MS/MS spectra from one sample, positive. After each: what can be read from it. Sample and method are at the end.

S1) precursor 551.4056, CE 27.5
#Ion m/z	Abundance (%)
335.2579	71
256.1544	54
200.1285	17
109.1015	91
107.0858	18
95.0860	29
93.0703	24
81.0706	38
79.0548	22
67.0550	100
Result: Main product ions: 335.2579 C21H35O3+, 109.1015 C8H13+, 67.0550 C5H7+. Ion C31H55N2O6+, likely [M+NH4]+ of C31H51NO6; structure open. Confidence 0.99.

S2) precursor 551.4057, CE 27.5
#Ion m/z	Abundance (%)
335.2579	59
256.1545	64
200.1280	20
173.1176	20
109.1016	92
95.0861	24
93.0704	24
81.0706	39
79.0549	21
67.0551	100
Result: Fragments: 256.1545 C13H22NO4+, 109.1016 C8H13+, 67.0551 C5H7+. Ion C31H55N2O6+, likely [M+NH4]+ of C31H51NO6; structure open. Confidence 0.99.

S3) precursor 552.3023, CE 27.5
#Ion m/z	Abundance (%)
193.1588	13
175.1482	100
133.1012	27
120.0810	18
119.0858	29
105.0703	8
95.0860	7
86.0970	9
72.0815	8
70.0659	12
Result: Fragment formulas: 175.1482 C13H19+, 133.1012 C10H13+, 119.0858 C9H11+. Ion C25H46NO12+, likely [M+NH4]+ of C25H42O12; structure open. Likely class: Prenol lipids. Confidence 0.95.
Possible structures for C25H42O12 [M+NH4]+ (probability): CC1=C(C=CC(C)OC2OC(CO)C(O)C(O)C2O)C(C)(C)CC(OC2OC(CO)C(O)C(O)C2O)C1: 0.23 | 3-hydroxy-beta-ionol 3-[glucosyl-(1->6)-glucoside], CC1=C(C=CC(C)O)C(C)(C)CC(OC2OC(COC3OC(CO)C(O)C(O)C3O)C(O)C(O)C2O)C1: 0.06 | other: 0.71

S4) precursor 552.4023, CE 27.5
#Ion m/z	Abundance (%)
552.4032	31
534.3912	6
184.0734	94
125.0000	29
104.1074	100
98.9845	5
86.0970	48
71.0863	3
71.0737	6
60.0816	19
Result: Fragments: 534.3912 C28H57NO6P+, 184.0734 C5H15NO4P+, 125.0000 C2H6O4P+, 104.1074 C5H14NO+, 86.0970 C5H12N+, 60.0816 C3H10N+. Fragments are those of a lysophosphatidylcholine. Mass fits LPC 20:0, C28H58NO7P, as [M+H]+.

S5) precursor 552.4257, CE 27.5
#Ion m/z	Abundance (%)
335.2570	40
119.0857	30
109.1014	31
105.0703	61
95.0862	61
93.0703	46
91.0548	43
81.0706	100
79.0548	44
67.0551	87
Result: Main product ions: 105.0703 C8H9+, 95.0862 C7H11+, 81.0706 C6H9+, 67.0551 C5H7+. Ion C32H58NO6+, likely [M+NH4]+ of C32H54O6; structure open. Confidence 0.96.

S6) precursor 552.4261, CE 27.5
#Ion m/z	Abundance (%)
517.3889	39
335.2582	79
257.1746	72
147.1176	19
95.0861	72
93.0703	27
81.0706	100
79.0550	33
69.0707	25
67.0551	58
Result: Fragment formulas: 335.2582 C21H35O3+, 257.1746 C14H25O4+, 95.0861 C7H11+, 81.0706 C6H9+. Ion C32H58NO6+, likely [M+NH4]+ of C32H54O6; structure open. Confidence 0.99.

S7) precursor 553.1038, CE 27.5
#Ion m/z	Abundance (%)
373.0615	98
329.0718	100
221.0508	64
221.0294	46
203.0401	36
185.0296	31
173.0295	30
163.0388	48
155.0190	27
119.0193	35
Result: Unknown.

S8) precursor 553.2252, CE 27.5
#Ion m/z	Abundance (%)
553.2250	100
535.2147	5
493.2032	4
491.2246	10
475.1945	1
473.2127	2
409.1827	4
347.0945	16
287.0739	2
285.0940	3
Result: Peaks explained: 535.2147 C25H36NaO11+, 491.2246 C24H36NaO9+, 347.0945 C12H20NaO10+, 287.0739 C10H16NaO8+. Ion C25H38NaO12+, likely [M+Na]+ of C25H38O12; structure open. Confidence 0.95.
Possible structures for C25H38O12 [M+Na]+ (probability): CC1=CC(=O)CC(C)(C)C1(O)C=CC(C)OC1OC(COC(=O)CC(C)(O)CC(=O)O)C(O)C(O)C1O: 0.36 | other: 0.64
